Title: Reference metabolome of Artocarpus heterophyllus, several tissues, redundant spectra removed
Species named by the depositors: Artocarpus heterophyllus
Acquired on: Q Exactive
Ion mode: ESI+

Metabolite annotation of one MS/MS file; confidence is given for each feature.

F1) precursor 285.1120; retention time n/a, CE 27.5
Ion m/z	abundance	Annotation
55.0186	3.5
55.0550	3.6
67.0550	8.9	C5H7+
69.0707	5.9	C5H9+
79.0549	9.6	C6H7+
81.0341	8.3	C5H5O+
81.0706	12.4	C6H9+
91.0548	12.9	C7H7+ (C10H10O4 lost)
92.0628	3.5
93.0340	4.1	C6H5O+ (C11H12O3 lost)
93.0704	4.9	C7H9+ (C10H8O4 lost)
95.0497	8.1	C6H7O+ (C11H10O3 lost)
95.0861	7.4	C7H11+ (C10H6O4 lost)
103.0548	4.5	C8H7+ (C9H10O4 lost)
105.0703	27.9	C8H9+ (C9H8O4 lost)
107.0495	13.4	C7H7O+ (C10H10O3 lost)
107.0861	5.9	C8H11+ (C9H6O4 lost)
115.0546	4.5	C9H7+ (C8H10O4 lost)
119.0858	7.1	C9H11+ (C8H6O4 lost)
120.0573	3.8
121.1018	5.8	C9H13+ (C8H4O4 lost)
133.0649	39.2	C9H9O+ (C8H8O3 lost)
143.0855	4.1	C11H11+ (C6H6O4 lost)
147.1168	8.9
161.0598	82.3	C10H9O2+ (C7H8O2 lost)
163.0757	4.3	C10H11O2+ (C7H6O2 lost)
165.0550	8.4	C9H9O3+ (C8H8O lost)
165.0702	6.4	C13H9+ (C4H8O4 lost)
176.0473	3.7
191.0704	100.0	C11H11O3+ (C6H6O lost)
193.1225	6.0
210.0674	5.1
221.0600	5.1	C15H9O2+ (C2H8O2 lost)
225.0908	9.7	C15H13O2+ (C2H4O2 lost)
253.0862	13.4	C16H13O3+ (CH4O lost)
285.1124	38.3	precursor
ID: Ion formula C17H17O4+; adduct and structure open. Estimated probability 1.00.

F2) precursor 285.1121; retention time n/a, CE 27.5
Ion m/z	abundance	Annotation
65.0393	2.8
67.0550	4.0	C5H7+
69.0706	2.2
79.0548	3.2
81.0705	5.0	C6H9+
91.0548	43.1	C7H7+ (C10H10O4 lost)
93.0704	3.7
95.0497	2.2
95.0860	2.6
105.0705	5.9	C8H9+ (C9H8O4 lost)
107.0497	9.0	C7H7O+ (C10H10O3 lost)
107.0859	3.2
119.0495	31.7	C8H7O+ (C9H10O3 lost)
119.0857	2.0
121.0651	2.2
123.0444	3.9
133.0649	17.4	C9H9O+ (C8H8O3 lost)
147.1170	3.9
149.0598	100.0	C9H9O2+ (C8H8O2 lost)
163.0754	2.9
285.1135	4.5	precursor
ID: Likely formula C17H16O4 ([M+H]+, ion C17H17O4+). Estimated probability 0.82.

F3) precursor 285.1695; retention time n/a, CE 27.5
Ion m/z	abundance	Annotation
55.0551	15.4	C4H7+
57.0343	20.0	C3H5O+
67.0550	36.0	C5H7+
69.0706	19.2	C5H9+
71.0498	6.1	C4H7O+
79.0549	21.1	C6H7+
81.0343	5.3	C5H5O+
81.0705	100.0	C6H9+
83.0497	7.9	C5H7O+
83.0861	9.5	C6H11+
85.0654	5.7	C5H9O+
91.0547	27.0	C7H7+ (C8H18O5 lost)
93.0704	14.5	C7H9+ (C8H16O5 lost)
95.0497	6.2	C6H7O+ (C9H18O4 lost)
95.0861	19.7	C7H11+ (C8H14O5 lost)
97.0652	8.1	C6H9O+ (C9H16O4 lost)
99.0812	4.7	C6H11O+ (C9H14O4 lost)
105.0703	39.7	C8H9+ (C7H16O5 lost)
107.0860	14.3	C8H11+ (C7H14O5 lost)
109.0651	7.7	C7H9O+ (C8H16O4 lost)
119.0858	30.0	C9H11+ (C6H14O5 lost)
121.1015	19.7	C9H13+ (C6H12O5 lost)
123.0806	4.9	C8H11O+ (C7H14O4 lost)
123.1170	32.6	C9H15+ (C6H10O5 lost)
131.0857	4.1	C10H11+ (C5H14O5 lost)
133.1011	4.7	C10H13+ (C5H12O5 lost)
147.1169	76.0	C11H15+ (C4H10O5 lost)
157.1013	5.6	C12H13+ (C3H12O5 lost)
165.1275	31.3	C11H17O+ (C4H8O4 lost)
175.1122	4.6	C12H15O+ (C3H10O4 lost)
193.1225	5.3	C12H17O2+ (C3H8O3 lost)
225.0904	6.5
229.1426	4.3
253.0866	9.2
267.1571	4.3
285.1690	29.1	precursor
ID: Ion formula C15H25O5+; adduct and structure open. Estimated probability 0.99.

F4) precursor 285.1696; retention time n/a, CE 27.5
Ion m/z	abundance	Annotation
55.0551	17.0	C4H7+
57.0344	21.9	C3H5O+
67.0550	32.4	C5H7+
69.0707	20.9	C5H9+
71.0499	8.8	C4H7O+
79.0550	21.1	C6H7+
81.0341	3.1
81.0705	100.0	C6H9+
83.0498	9.4	C5H7O+
83.0862	10.4	C6H11+
85.0655	7.1	C5H9O+
91.0548	28.6	C7H7+ (C8H18O5 lost)
93.0704	14.5	C7H9+ (C8H16O5 lost)
95.0497	4.7	C6H7O+ (C9H18O4 lost)
95.0860	20.1	C7H11+ (C8H14O5 lost)
97.0653	7.5	C6H9O+ (C9H16O4 lost)
99.0808	4.1	C6H11O+ (C9H14O4 lost)
105.0703	40.1	C8H9+ (C7H16O5 lost)
107.0860	12.7	C8H11+ (C7H14O5 lost)
109.0652	6.8	C7H9O+ (C8H16O4 lost)
119.0858	27.2	C9H11+ (C6H14O5 lost)
121.1014	20.6	C9H13+ (C6H12O5 lost)
123.0807	5.5	C8H11O+ (C7H14O4 lost)
123.1171	29.2	C9H15+ (C6H10O5 lost)
127.0755	3.2
133.1011	2.8
147.1168	71.2	C11H15+ (C4H10O5 lost)
157.1013	3.7
161.0598	3.3
165.1275	31.5	C11H17O+ (C4H8O4 lost)
175.1118	3.1
183.1377	2.7
229.1429	3.4
253.0862	5.4
267.1586	2.8
285.1691	24.4	precursor
ID: Ion formula C15H25O5+; adduct and structure open. Estimated probability 0.99.

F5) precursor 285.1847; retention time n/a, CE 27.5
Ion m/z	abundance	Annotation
55.0551	3.2
67.0551	5.9	C5H7+
69.0707	4.2	C5H9+
79.0549	8.7	C6H7+
81.0706	9.4	C6H9+
91.0548	8.2	C7H7+ (C12H18O2 lost)
93.0705	10.4	C7H9+ (C12H16O2 lost)
95.0498	2.8
95.0861	8.7	C7H11+ (C12H14O2 lost)
105.0703	32.4	C8H9+ (C11H16O2 lost)
107.0496	66.6	C7H7O+ (C12H18O lost)
107.0860	21.3	C8H11+ (C11H14O2 lost)
109.0651	4.8	C7H9O+ (C12H16O lost)
109.1015	2.9
117.0703	2.3
119.0858	5.4	C9H11+ (C10H14O2 lost)
121.0651	11.0	C8H9O+ (C11H16O lost)
121.1017	4.3	C9H13+ (C10H12O2 lost)
123.0806	4.5	C8H11O+ (C11H14O lost)
131.0856	6.5	C10H11+ (C9H14O2 lost)
133.0649	100.0	C9H9O+ (C10H16O lost)
133.1011	5.6	C10H13+ (C9H12O2 lost)
135.0804	2.4
145.0652	2.7
147.0807	5.0	C10H11O+ (C9H14O lost)
147.1169	17.2	C11H15+ (C8H10O2 lost)
149.0962	2.6
151.1121	2.6
157.0648	2.5
159.0813	3.1
165.1275	2.6
191.1429	6.5	C13H19O+ (C6H6O lost)
211.1123	2.8
229.1230	2.4
267.1740	6.9	C19H23O+ (H2O lost)
285.1850	68.9	precursor
ID: Ion formula C19H25O2+; adduct and structure open. Estimated probability 1.00.

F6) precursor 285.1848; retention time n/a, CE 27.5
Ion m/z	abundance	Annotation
55.0551	5.1	C4H7+
67.0551	9.8	C5H7+
69.0707	5.8	C5H9+
79.0549	12.5	C6H7+
81.0343	4.0	C5H5O+
81.0706	15.3	C6H9+
83.0861	2.6
91.0548	12.6	C7H7+ (C12H18O2 lost)
93.0704	12.6	C7H9+ (C12H16O2 lost)
95.0498	5.3	C6H7O+ (C13H18O lost)
95.0860	10.6	C7H11+ (C12H14O2 lost)
103.0546	2.5
105.0703	31.9	C8H9+ (C11H16O2 lost)
107.0496	65.3	C7H7O+ (C12H18O lost)
107.0860	21.7	C8H11+ (C11H14O2 lost)
109.0652	6.0	C7H9O+ (C12H16O lost)
109.1015	4.4	C8H13+ (C11H12O2 lost)
117.0701	2.9
119.0858	7.4	C9H11+ (C10H14O2 lost)
121.0650	10.0	C8H9O+ (C11H16O lost)
121.1015	5.5	C9H13+ (C10H12O2 lost)
123.0805	6.1	C8H11O+ (C11H14O lost)
131.0857	5.7	C10H11+ (C9H14O2 lost)
133.0649	100.0	C9H9O+ (C10H16O lost)
133.1014	6.1	C10H13+ (C9H12O2 lost)
145.0647	2.9
145.1015	2.7
147.0806	4.3	C10H11O+ (C9H14O lost)
147.1169	20.8	C11H15+ (C8H10O2 lost)
149.0963	2.7
159.0805	3.3
165.1282	3.3
191.1432	7.0	C13H19O+ (C6H6O lost)
211.1115	2.9
267.1745	6.0	C19H23O+ (H2O lost)
285.1852	67.6	precursor
ID: Ion formula C19H25O2+; adduct and structure open. Estimated probability 1.00.

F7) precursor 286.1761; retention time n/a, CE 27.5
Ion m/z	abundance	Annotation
61.0293	5.9	C2H5O2+
70.0659	13.3	C4H8N+
71.0499	5.1	C4H7O+
79.0550	2.5
81.0706	12.2	C6H9+
82.0533	2.0
83.0610	12.5	C4H7N2+
93.0452	8.1	C5H5N2+ (C8H19NO4 lost)
95.0609	17.8	C5H7N2+ (C8H17NO4 lost)
107.0608	2.9
110.0717	100.0	C5H8N3+ (C8H16O4 lost)
112.0762	8.1
112.0871	2.5
121.0761	2.6
140.0708	4.3	C7H10NO2+ (C6H14N2O2 lost)
156.0769	13.1	C6H10N3O2+ (C7H14O2 lost)
163.1231	50.8	C10H15N2+ (C3H9NO4 lost)
166.0613	2.0
190.1338	7.5	C11H16N3+ (C2H8O4 lost)
208.1443	10.0	C11H18N3O+ (C2H6O3 lost)
236.1389	5.8	C12H18N3O2+ (CH6O2 lost)
240.1709	7.9	C12H22N3O2+ (CH2O2 lost)
254.1501	19.2	C12H20N3O3+ (CH4O lost)
286.1762	49.3	precursor
ID: Likely formula C13H23N3O4 ([M+H]+, ion C13H24N3O4+). Estimated probability 0.80.

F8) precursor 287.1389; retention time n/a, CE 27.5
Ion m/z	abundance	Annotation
67.0550	4.1	C5H7+
69.0707	75.5	C5H9+
79.0546	4.0	C6H7+
81.0705	3.6
91.0549	4.9	C7H7+ (C9H12N2O3 lost)
94.0656	5.3	C6H8N+ (C10H11NO3 lost)
95.0494	3.9
97.0652	3.3
118.0654	16.2	C8H8N+ (C8H11NO3 lost)
120.0808	5.9	C8H10N+ (C8H9NO3 lost)
121.0652	5.2	C8H9O+ (C8H10N2O2 lost)
122.0601	5.9	C7H8NO+ (C9H11NO2 lost)
140.0706	100.0	C7H10NO2+ (C9H9NO lost)
144.0811	4.6	C10H10N+ (C6H9NO3 lost)
146.0600	9.8	C9H8NO+ (C7H11NO2 lost)
147.0680	6.9
148.0757	45.0	C9H10NO+ (C7H9NO2 lost)
149.0235	6.5	C8H5O3+ (C8H14N2 lost)
164.0707	3.5
171.1039	3.3
174.0553	4.0	C10H8NO2+ (C6H11NO lost)
174.0913	3.9
186.0912	5.2	C12H12NO+ (C4H7NO2 lost)
188.1067	4.3	C12H14NO+ (C4H5NO2 lost)
189.1151	5.5
198.0917	3.3
199.0996	8.3
214.1225	14.4	C14H16NO+ (C2H3NO2 lost)
226.1230	7.3	C15H16NO+ (CH3NO2 lost)
231.0656	3.7
242.1175	47.4	C15H16NO2+ (CH3NO lost)
243.1492	43.6	C15H19N2O+ (CO2 lost)
259.0602	4.1
269.1286	14.8	C16H17N2O2+ (H2O lost)
270.1122	57.8	C16H16NO3+ (NH3 lost)
287.1388	28.6	precursor
ID: Ion formula C16H19N2O3+; adduct and structure open. Estimated probability 0.99.

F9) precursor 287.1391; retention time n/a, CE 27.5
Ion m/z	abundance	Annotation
67.0551	5.0	C5H7+
69.0707	14.7	C5H9+
91.0549	8.7	C7H7+ (C9H12N2O3 lost)
93.0578	4.2
94.0657	18.9	C6H8N+ (C10H11NO3 lost)
95.0497	5.1	C6H7O+ (C10H12N2O2 lost)
97.0652	3.6
104.0499	4.5	C7H6N+ (C9H13NO3 lost)
110.0603	4.1	C6H8NO+ (C10H11NO2 lost)
118.0655	100.0	C8H8N+ (C8H11NO3 lost)
119.0735	15.5	C8H9N+•
120.0813	8.9	C8H10N+ (C8H9NO3 lost)
122.0604	32.6	C7H8NO+ (C9H11NO2 lost)
137.0598	10.3	C8H9O2+ (C8H10N2O lost)
140.0707	33.5	C7H10NO2+ (C9H9NO lost)
146.0602	31.7	C9H8NO+ (C7H11NO2 lost)
147.0680	29.0	C9H9NO+•
148.0758	53.1	C9H10NO+ (C7H9NO2 lost)
158.0969	3.5
164.0707	5.1	C9H10NO2+ (C7H9NO lost)
171.1048	3.6
181.0758	4.2	C12H9N2+ (C4H10O3 lost)
188.1072	3.2
189.1146	7.2
195.0918	7.1	C13H11N2+ (C3H8O3 lost)
199.0995	4.7
214.1230	12.7	C14H16NO+ (C2H3NO2 lost)
216.1382	3.3
223.0868	13.2	C14H11N2O+ (C2H8O2 lost)
226.1243	6.8
241.1330	5.3	C15H17N2O+ (CH2O2 lost)
242.1178	42.5	C15H16NO2+ (CH3NO lost)
243.1494	43.5	C15H19N2O+ (CO2 lost)
269.1285	26.0	C16H17N2O2+ (H2O lost)
270.1123	45.1	C16H16NO3+ (NH3 lost)
287.1392	24.4	precursor
ID: Ion formula C16H19N2O3+; adduct and structure open. Estimated probability 0.99.

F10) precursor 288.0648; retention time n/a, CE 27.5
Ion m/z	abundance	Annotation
56.0503	10.6	C3H6N+
56.9656	4.1
60.0565	2.3
68.0503	2.6
69.0342	4.3	C4H5O+
70.0659	11.5	C4H8N+
85.0291	6.4	C4H5O2+
86.0970	4.0
95.0610	2.4
97.0288	4.1	C5H5O2+ (C5H9N3O3S lost)
98.9759	3.6
105.0450	2.2
116.0711	2.2
116.9861	2.5
126.0552	15.1	C6H8NO2+ (C4H6N2O3S lost)
129.9960	2.9
131.0018	2.7
139.0325	25.1	C6H7N2S+ (C4H7NO5 lost)
141.0117	2.8
150.0008	6.6	C7H4NOS+ (C3H10N2O4 lost)
163.0278	2.4
163.0441	3.3
167.0275	4.3	C7H7N2OS+ (C3H7NO4 lost)
168.0113	2.9
169.0441	3.0
175.1192	5.0
178.0493	12.8	C9H8NO3+ (CH6N2O2S lost)
185.0380	60.3	C7H9N2O2S+ (C3H5NO3 lost)
196.0063	12.6	C8H6NO3S+ (C2H8N2O2 lost)
196.0541	13.4	C8H10N3OS+ (C2H4O4 lost)
207.0699	3.6
225.0329	8.2	C9H9N2O3S+ (CH5NO2 lost)
237.0281	2.7
242.0594	100.0	C9H12N3O3S+ (CH2O2 lost)
271.0384	3.9
288.0645	8.0	precursor
ID: Likely formula C10H13N3O5S ([M+H]+, ion C10H14N3O5S+). Class: Carboxylic acids and derivatives. Estimated probability 0.93.
Structure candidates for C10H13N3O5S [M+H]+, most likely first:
NC(CCc1nc(C(=O)NCC(=O)O)cs1)C(=O)O 0.33
other 0.67

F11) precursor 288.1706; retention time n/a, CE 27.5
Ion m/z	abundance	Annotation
55.0551	5.5	C4H7+
56.0504	49.9	C3H6N+
67.0551	2.2
84.0450	3.1
84.0814	34.7	C5H10N+
86.0971	4.3	C5H12N+
106.0655	4.5	C7H8N+ (C9H14N2O2 lost)
127.0867	100.0	C6H11N2O+ (C10H11NO lost)
135.0442	2.1
169.1336	43.1	C9H17N2O+ (C7H5NO lost)
246.1238	43.2	C13H16N3O2+ (C3H6 lost)
288.1705	39.2	precursor
ID: Ion formula C16H22N3O2+; adduct and structure open. Estimated probability 0.99.

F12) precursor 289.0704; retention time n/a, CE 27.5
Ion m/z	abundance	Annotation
65.0394	7.5	C5H5+
68.9978	6.0	C3HO2+
79.0548	2.5
84.0451	4.1
89.0392	3.3
93.0337	6.3	C6H5O+ (C9H8O5 lost)
95.0496	6.0	C6H7O+ (C9H6O5 lost)
107.0495	71.6	C7H7O+ (C8H6O5 lost)
111.0444	28.5	C6H7O2+ (C9H6O4 lost)
117.0337	2.6
119.0496	3.6
121.0286	12.3	C7H5O2+ (C8H8O4 lost)
123.0442	37.3	C7H7O2+ (C8H6O4 lost)
127.0390	13.7	C6H7O3+ (C9H6O3 lost)
131.0495	2.5
135.0441	100.0	C8H7O2+ (C7H6O4 lost)
137.0235	3.9
139.0390	37.1	C7H7O3+ (C8H6O3 lost)
141.0698	3.8
149.0234	75.4	C8H5O3+ (C7H8O3 lost)
151.0390	20.1	C8H7O3+ (C7H6O3 lost)
153.0182	87.9	C7H5O4+ (C8H8O2 lost)
159.0440	2.7
163.0389	14.6	C9H7O3+ (C6H6O3 lost)
167.0339	8.9	C8H7O4+ (C7H6O2 lost)
169.0648	5.8	C12H9O+ (C3H4O5 lost)
179.0343	3.7
195.0284	9.2	C9H7O5+ (C6H6O lost)
197.0599	7.8	C13H9O2+ (C2H4O4 lost)
215.0702	62.3	C13H11O3+ (C2H2O3 lost)
231.0650	5.4	C13H11O4+ (C2H2O2 lost)
243.0653	54.8	C14H11O4+ (CH2O2 lost)
259.0608	6.9	C14H11O5+ (CH2O lost)
261.0753	6.7	C14H13O5+ (CO lost)
271.0598	18.4	C15H11O5+ (H2O lost)
289.0699	10.9	precursor
ID: Likely formula C15H12O6 ([M+H]+, ion C15H13O6+). Estimated probability 0.96.
